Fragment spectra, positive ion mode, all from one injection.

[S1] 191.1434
strong (>30%): 67.055 [C5H7+ (C8H12O lost)] 79.055 [C6H7+ (C7H12O lost)] 81.071 [C6H9+ (C7H10O lost)] 91.055 [C7H7+ (C6H12O lost)] 93.071 [C7H9+ (C6H10O lost)] 95.050 [C6H7O+ (C7H12 lost)] 95.086 [C7H11+ (C6H8O lost)] 105.071 [C8H9+ (C5H10O lost)] 107.960 109.066 [C7H9O+ (C6H10 lost)] 119.086 [C9H11+ (C4H8O lost)] 133.102 [C10H13+ (C3H6O lost)] 136.062 169.949
medium (5-30%): 55.055 [C4H7+ (C9H12O lost)] 69.071 [C5H9+ (C8H10O lost)] 109.102 [C8H13+ (C5H6O lost)] 123.045 147.118 [C11H15+ (C2H4O lost)] 151.939 175.149 187.929
Result: The ion is C13H19O+. Possibly formed in the source. Confidence 0.92. Retention 0.6 min.

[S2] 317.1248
strong (>30%): 299.115 [C15H15N4O3+ (H2O lost)]
medium (5-30%): 159.093 [C10H11N2+ (C5H6N2O4 lost)] 196.087 [C12H10N3+ (C3H7NO4 lost)] 198.104 [C12H12N3+ (C3H5NO4 lost)] 212.082 214.098 [C12H12N3O+ (C3H5NO3 lost)] 228.114 [C13H14N3O+ (C2H3NO3 lost)] 250.881 268.890 274.120 [C14H16N3O3+ (HNCO lost)] 285.099 [C14H13N4O3+ (CH4O lost)] 317.126 [precursor]
weak (<5%): 71.025 86.097 181.065 183.093 [C12H11N2+ (C3H6N2O4 lost)] 197.095 267.884 268.095 293.899 299.080 299.144
Result: Ion C15H17N4O4+, likely [M+H]+ of C15H16N4O4; structure open. Likely class: Pteridines and derivatives. Confidence 0.93. Retention 2.4 min.

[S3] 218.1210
strong (>30%): 58.996 [C2H3S+ (C8H17NO2 lost)] 87.027 [C4H7S+ (C6H13NO2 lost)] 95.086 [C7H11+ (C3H9NO2S lost)] 114.128 [C7H16N+ (C3H4O2S lost)] 201.095 [C10H17O2S+ (NH3 lost)] 218.121 [precursor]
medium (5-30%): 55.019 [C3H3O+ (C7H17NOS lost)] 55.055 [C4H7+ (C6H13NO2S lost)] 67.055 [C5H7+ (C5H13NO2S lost)] 69.071 [C5H9+ (C5H11NO2S lost)] 76.022 [C2H6NS+ (C8H14O2 lost)] 84.045 [C4H6NO+ (C6H14OS lost)] 86.991 [C3H3OS+ (C7H17NO lost)] 97.102 [C7H13+ (C3H7NO2S lost)] 105.001 [C3H5O2S+ (C7H15N lost)] 116.053 [C5H10NS+ (C5H10O2 lost)] 129.074 [C7H13S+ (C3H7NO2 lost)] 170.082 172.116 [C9H18NS+ (CH2O2 lost)] 176.972 201.042
weak (<5%): 155.089 [C9H15S+ (CH5NO2 lost)]
Result: Ion C10H20NO2S+, likely [M+H]+ of C10H19NO2S; structure open. Likely class: Carboxylic acids and derivatives. Confidence 0.98. Retention 2.5 min.
Candidates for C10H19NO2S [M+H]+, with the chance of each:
- 38% 2-hexyl-1,3-thiazolidine-4-carboxylic acid, CCCCCCC1NC(C(=O)O)CS1
- 62% none of these

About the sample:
Organism or sample type: Mus musculus
Acquired on: Q Exactive Plus
Treatment: uninfected control
Material: lung tissue
Method: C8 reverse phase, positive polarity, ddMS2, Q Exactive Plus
Health: healthy
Latitude and longitude as deposited: 35.19 N, 97.44 W
Extract: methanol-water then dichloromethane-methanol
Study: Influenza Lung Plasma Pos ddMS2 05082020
